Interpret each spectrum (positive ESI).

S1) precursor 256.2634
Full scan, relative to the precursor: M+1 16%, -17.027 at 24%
strong (>30%): 256.2635 [precursor]
medium (5-30%): 102.0914 [C5H12NO+] 88.0760 [C4H10NO+] 71.0862 [C5H11+] 57.0705 [C4H9+]
weak (<5%): 55.0551 [C4H7+]
-> 4-Dodecylmorpholine, CCCCCCCCCCCCN1CCOCC1 or a close isomer (C16H33NO, [M+H]+). Likely class: Organonitrogen compounds. Confidence 0.93. Observed at 4 s. Energy setting: 40.

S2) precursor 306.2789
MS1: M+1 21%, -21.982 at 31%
strong (>30%): 306.2791 [precursor]
medium (5-30%): 300.9799 300.9473 98.0603 [C5H8NO+]
weak (<5%): 157.1331 95.0860 [C7H11+] 81.0704 [C6H9+] 71.9771 69.0706 [C5H9+] 67.0550 [C5H7+] 55.0549 [C4H7+]
-> The ion is C20H36NO+. Confidence 1.00. Observed at 15 s. Energy setting: 40.
Possible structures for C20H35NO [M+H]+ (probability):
  2-[(8Z,11Z)-heptadeca-8,11-dienyl]-4,5-dihydro-1,3-oxazole, CCCCCC=CCC=CCCCCCCCC1=NCCO1 (0.18)
  something else (0.82)

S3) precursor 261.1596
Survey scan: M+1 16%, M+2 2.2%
strong (>30%): 261.1596 [precursor] 98.0968 [C6H12N+]
medium (5-30%): 114.0913 [C6H12NO+]
weak (<5%): 148.1118 99.0999 96.0806 84.0810 [C5H10N+] 70.0655
-> Ion C15H21N2O2+, likely [M+H]+ of C15H20N2O2; structure open. Confidence 0.89. Observed at 14 s. Energy setting: 40.
Possible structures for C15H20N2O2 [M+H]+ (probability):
  Baptifoline, O=c1cccc2n1CC1CC2CN2CCC(O)CC12 (0.10)
  O=c1cccc2n1CC1CC2CN2CCCCC12O (0.06)
  something else (0.84)

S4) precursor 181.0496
strong (>30%): 181.0498 [precursor]
medium (5-30%): 171.0657 153.0700 153.0553 [C8H9O3+ (loss of CO)] 142.0260 [C6H6O4+•] 125.0606 [C7H9O2+ (loss of C2O2)] 121.1011 121.0651 111.0445 [C6H7O2+ (loss of C3H2O2)] 110.0363 [C6H6O2+•] 109.0286 [C6H5O2+ (loss of C3H4O2)] 97.0652 [C6H9O+ (loss of C3O3)] 93.0699 [C7H9+ (loss of C2O4)] 93.0339 [C6H5O+ (loss of C3H4O3)] 91.0545 [C7H7+ (loss of C2H2O4)] 85.0288 [C4H5O2+ (loss of C5H4O2)] 81.0341 [C5H5O+] 69.0342 [C4H5O+] 65.0392 [C5H5+]
weak (<5%): 166.0775 164.1069 152.0620 138.0310 [C7H6O3+•] 135.0807 121.0288 [C7H5O2+ (loss of C2H4O2)] 97.9531 95.0492 [C6H7O+ (loss of C3H2O3)] 82.0418 67.0548 [C5H7+]
-> The ion is C9H9O4+. Confidence 1.00. Observed at 4 s. Energy setting: 40.

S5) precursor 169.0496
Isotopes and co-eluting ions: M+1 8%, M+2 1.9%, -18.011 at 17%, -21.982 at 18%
strong (>30%): 169.0496 [precursor] 141.0546 [C7H9O3+ (loss of CO)] 126.0312 [C6H6O3+•]
medium (5-30%): 151.1118 111.0078 [C5H3O3+ (loss of C3H6O)] 109.1013 109.0287 [C6H5O2+ (loss of C2H4O2)] 81.0703 [C6H9+ (loss of C2O4)] 81.0341 [C5H5O+ (loss of C3H4O3)]
weak (<5%): 154.0777 154.0268 142.0567 137.0228 125.0961 123.1169 123.0802 123.0436 111.0438 [C6H7O2+ (loss of C2H2O2)] 109.0648 95.0859 95.0497 [C6H7O+ (loss of C2H2O3)] 85.0287 83.0494 68.9976 67.0547 [C5H7+] 65.0391
-> The ion is C8H9O4+. Confidence 1.00. Observed at 4 s. Energy setting: 40.

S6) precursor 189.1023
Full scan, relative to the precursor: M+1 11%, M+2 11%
strong (>30%): 189.1027 [precursor]
medium (5-30%): 69.0340 [C4H5O+] 68.0499 [C4H6N+]
weak (<5%): 172.0760 [C11H10NO+ (loss of NH3)] 162.0917 [C10H12NO+ (loss of HCN)] 160.0753 [C10H10NO+ (loss of CH3N)] 146.0598 [C9H8NO+ (loss of C2H5N)] 128.0493 [C9H6N+ (loss of C2H7NO)] 105.0701 [C8H9+ (loss of C3H4N2O)] 99.0449 83.0495 [C5H7O+] 81.0339 [C5H5O+]
-> Ion formula probably C11H13N2O+. Confidence 0.83. Observed at 15 s. Energy setting: 40.

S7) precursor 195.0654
strong (>30%): 195.0646 [precursor] 193.1034 177.0556 [C10H9O3+ (loss of H2O)] 167.0857 167.0711 [C9H11O3+ (loss of CO)] 163.0399 [C9H7O3+ (loss of CH4O)] 149.0969 135.0808 135.0441 [C8H7O2+ (loss of C2H4O2)] 126.0139 121.0650 [C8H9O+ (loss of C2H2O3)] 109.0286 [C6H5O2+ (loss of C4H6O2)] 107.0496 [C7H7O+ (loss of C3H4O3)] 93.0703 [C7H9+] 81.0338 [C5H5O+] 67.0553 [C5H7+]
-> The ion is C10H11O4+. Confidence 1.00. Observed at 7 s. Energy setting: 40.
Possible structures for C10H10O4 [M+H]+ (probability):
  Methyl 2,5-dihydroxycinnamate, COC(=O)C=Cc1cc(O)ccc1O (0.34)
  something else (0.66)

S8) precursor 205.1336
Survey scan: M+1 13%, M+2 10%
strong (>30%): 205.1336 [precursor]
medium (5-30%): 58.0659 [C3H8N+]
weak (<5%): 176.0708 162.0916 162.0552 160.0757 [C10H10NO+ (loss of C2H7N)] 159.0795 148.0754 146.0602 [C9H8NO+ (loss of C3H9N)] 121.0640 108.0810 99.0445 85.0296 81.0340 70.0658 68.0500 [C4H6N+]
-> Ion C12H17N2O+, likely [M+H]+ of C12H16N2O; structure open. Confidence 0.89. Observed at 13 s. Energy setting: 40.
Possible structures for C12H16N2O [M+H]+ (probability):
  N-Methylcytisine, CN1CC2CC(C1)c1cccc(=O)n1C2 (0.48)
  something else (0.52)

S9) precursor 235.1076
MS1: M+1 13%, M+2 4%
strong (>30%): 235.1077 [precursor]
medium (5-30%): 160.0757 [C10H10NO+ (loss of C2H5NO2)] 146.0601 [C9H8NO+ (loss of C3H7NO2)] 86.0969
weak (<5%): 217.0982 [C12H13N2O2+ (loss of H2O)] 207.1138 189.1022 [C11H13N2O+ (loss of CH2O2)] 176.0710 [C10H10NO2+ (loss of C2H5NO)] 164.0712 [C9H10NO2+ (loss of C3H5NO)] 161.0789 150.0548 [C8H8NO2+ (loss of C4H7NO)] 148.0752 [C9H10NO+ (loss of C3H5NO2)] 132.0809 122.0599 [C7H8NO+] 88.0762 [C4H10NO+] 75.0782 72.0812 [C4H10N+] 58.0657 [C3H8N+] 57.0706
-> Ion C12H15N2O3+, likely [M+H]+ of C12H14N2O3; structure open. Confidence 0.89. Observed at 13 s. Energy setting: 40.
Possible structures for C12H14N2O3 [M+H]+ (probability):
  O=C(CO)NCCc1c[nH]c2ccc(O)cc12 (in silico) (0.05)
  O=C(O)N1CC2CC(C1)c1cccc(=O)n1C2 (in silico) (0.03)
  O=C(O)C1NCC2CC1Cn1c2cccc1=O (in silico) (0.03)
  something else (0.89)

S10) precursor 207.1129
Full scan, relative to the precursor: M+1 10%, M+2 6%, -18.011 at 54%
strong (>30%): 207.1130 [precursor]
medium (5-30%): 189.1025 [C11H13N2O+ (loss of H2O)] 164.0706 [C9H10NO2+ (loss of C2H5N)] 146.0600 [C9H8NO+ (loss of C2H7NO)]
weak (<5%): 160.0755 [C10H10NO+ (loss of CH5NO)] 155.1045 149.0963 [C10H13O+ (loss of CH2N2O)] 95.0856 [C7H11+]
-> Ion C11H15N2O2+, likely [M+H]+ of C11H14N2O2; structure open. Confidence 0.99. Observed at 14 s. Energy setting: 40.

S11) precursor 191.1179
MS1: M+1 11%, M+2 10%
strong (>30%): 191.1180 [precursor]
medium (5-30%): 148.0757 [C9H10NO+ (loss of C2H5N)]
weak (<5%): 166.8640 163.1136 145.0644 [C10H9O+ (loss of CH6N2)] 121.1007 [C9H13+ (loss of C2H2N2O)] 107.0857 [C8H11+ (loss of C3H4N2O)]
-> The ion is C11H15N2O+. Likely class: Lupin alkaloids. May be an in-source fragment. Confidence 1.00. Observed at 14 s. Energy setting: 40.

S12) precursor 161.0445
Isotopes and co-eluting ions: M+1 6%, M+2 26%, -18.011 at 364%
strong (>30%): 113.0236 [C5H5O3+ (loss of CH4O2)] 97.0287 [C5H5O2+ (loss of CH2O2 + H2O)] 69.0342 [C4H5O+ (loss of C2H4O4)]
medium (5-30%): 161.0445 [precursor] 143.0337 [C6H7O4+ (loss of H2O)] 133.1008 133.0650 125.0235 [C6H5O3+ (loss of 2 H2O)] 119.0853 115.0392 [C5H7O3+ (loss of CH2O2)] 105.0703 101.0235 [C4H5O3+ (loss of C2H4O2)] 99.0080 [C4H3O3+ (loss of C2H6O2)] 85.0287 [C4H5O2+ (loss of C2H4O3)] 73.0289 [C3H5O2+ (loss of C3H4O3)] 57.0341 [C3H5O+] 55.0185 [C3H3O+]
weak (<5%): 146.0731 144.0443 134.0599 116.0496 115.0543 91.0547 88.0217 87.0444 [C4H7O2+ (loss of C2H2O3)] 83.0130 [C4H3O2+ (loss of C2H6O3)] 79.0547 71.0133 [C3H3O2+ (loss of C3H6O3)] 70.9742 61.0289 [C2H5O2+] 59.0499
-> The ion is C6H9O5+. Confidence 1.00. Observed at 3 s. Energy setting: 40.

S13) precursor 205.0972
strong (>30%): 205.0993 [precursor] 58.0659 [C3H8N+]
weak (<5%): 177.0529 176.0708 160.0756 [C10H10NO+ (loss of CH3NO)] 149.0232 146.0599 [C9H8NO+ (loss of C2H5NO)] 121.0649 117.0701 108.0808 99.0446 91.0549 87.0444 85.0287 81.0340 69.0339 68.0502
-> The ion is C11H13N2O2+. Confidence 0.95. Observed at 15 s. Energy setting: 40.

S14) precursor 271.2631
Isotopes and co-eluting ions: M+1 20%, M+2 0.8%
strong (>30%): 271.2630 [precursor]
medium (5-30%): 215.7692 117.0913 [C6H13O2+] 103.0753 [C5H11O2+] 83.0862 [C6H11+] 81.0704 [C6H9+] 71.0861 [C5H11+] 69.0704 [C5H9+] 57.0706 [C4H9+] 55.0550 [C4H7+]
weak (<5%): 121.1013 [C9H13+] 101.1226 97.1016 [C7H13+] 95.0856 [C7H11+] 94.0054
-> Ion C17H35O2+, likely [M+H]+ of C17H34O2; structure open. Likely class: Fatty Acyls. Confidence 0.95. Observed at 4 s. Energy setting: 40.

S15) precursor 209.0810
strong (>30%): 209.0807 [precursor] 177.0551 [C10H9O3+ (loss of CH4O)] 150.1276 149.0593 [C9H9O2+ (loss of C2H4O2)] 133.1010 121.0651 [C8H9O+ (loss of C3H4O3)] 107.0862 [C8H11+] 105.0702 [C8H9+] 91.0546 [C7H7+]
-> The ion is C11H13O4+. Confidence 0.92. Observed at 7 s. Energy setting: 40.
Possible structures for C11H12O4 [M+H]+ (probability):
  Sinapaldehyde, COc1cc(C=CC=O)cc(OC)c1O (0.06)
  Methyl ferulate, COC(=O)C=Cc1ccc(O)c(OC)c1 (0.05)
  something else (0.89)

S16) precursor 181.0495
strong (>30%): 181.0502 [precursor]
medium (5-30%): 171.0664 153.0700 153.0547 [C8H9O3+ (loss of CO)] 111.0446 [C6H7O2+ (loss of C3H2O2)] 110.0368 [C6H6O2+•] 109.0285 [C6H5O2+ (loss of C3H4O2)] 107.0855 85.0290 [C4H5O2+ (loss of C5H4O2)] 82.0422 81.0340 [C5H5O+] 65.0393 [C5H5+]
weak (<5%): 166.0781 164.1070 163.0750 153.1772 149.0607 149.0238 [C8H5O3+ (loss of CH4O)] 138.0314 [C7H6O3+•] 135.1170 135.0808 125.0600 [C7H9O2+ (loss of C2O2)] 121.1011 121.0652 108.0210 [C6H4O2+•] 105.0335 [C7H5O+ (loss of C2H4O3)] 97.0652 [C6H9O+ (loss of C3O3)] 93.0703 [C7H9+ (loss of C2O4)] 93.0340 [C6H5O+ (loss of C3H4O3)] 91.0546 [C7H7+ (loss of C2H2O4)] 83.0500 [C5H7O+ (loss of C4H2O3)] 79.0551 [C6H7+] 69.0342 [C4H5O+] 67.0550 [C5H7+] 57.0343 [C3H5O+] 53.0395 [C4H5+]
-> The ion is C9H9O4+. May be an in-source fragment. Confidence 1.00. Observed at 14 s. Energy setting: 40.

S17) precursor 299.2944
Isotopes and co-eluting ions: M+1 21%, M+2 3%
strong (>30%): 299.2944 [precursor]
medium (5-30%): 135.1166 [C10H15+] 95.0492 81.0338 69.0705 [C5H9+] 57.0707 [C4H9+]
-> The ion is C19H39O2+. Confidence 1.00. Observed at 5 s. Energy setting: 40.
Possible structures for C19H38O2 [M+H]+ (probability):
  pristanate, CC(C)CCCC(C)CCCC(C)CCCC(C)C(=O)O (0.30)
  Methyl stearate, CCCCCCCCCCCCCCCCCC(=O)OC (0.12)
  FA 19:0, CCCCCCCCCCCCCCCCCCC(=O)O (0.06)
  something else (0.52)

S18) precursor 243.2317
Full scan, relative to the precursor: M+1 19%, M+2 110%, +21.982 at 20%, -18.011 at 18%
strong (>30%): 243.2331 [precursor]
medium (5-30%): 236.8737 203.8097 103.0753 [C5H11O2+] 71.0858 [C5H11+] 69.0703 [C5H9+] 57.0706 [C4H9+] 55.0548 [C4H7+]
-> Ion C15H31O2+, likely [M+H]+ of C15H30O2; structure open. Confidence 1.00. Observed at 6 s. Energy setting: 40.
Possible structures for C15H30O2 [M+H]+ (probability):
  Methyl tetradecanoate, CCCCCCCCCCCCCC(=O)OC (0.22)
  Pentadecanoic acid, CCCCCCCCCCCCCCC(=O)O (0.06)
  something else (0.72)

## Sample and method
Organism or sample type: Triticum aestivum
Mass spectrometer: Thermo Q Exactive HF-X Orbitrap
Material: grain
Strain: Zhoumai 22
Method: positive polarity, C18
Extract: 80% methanol
Run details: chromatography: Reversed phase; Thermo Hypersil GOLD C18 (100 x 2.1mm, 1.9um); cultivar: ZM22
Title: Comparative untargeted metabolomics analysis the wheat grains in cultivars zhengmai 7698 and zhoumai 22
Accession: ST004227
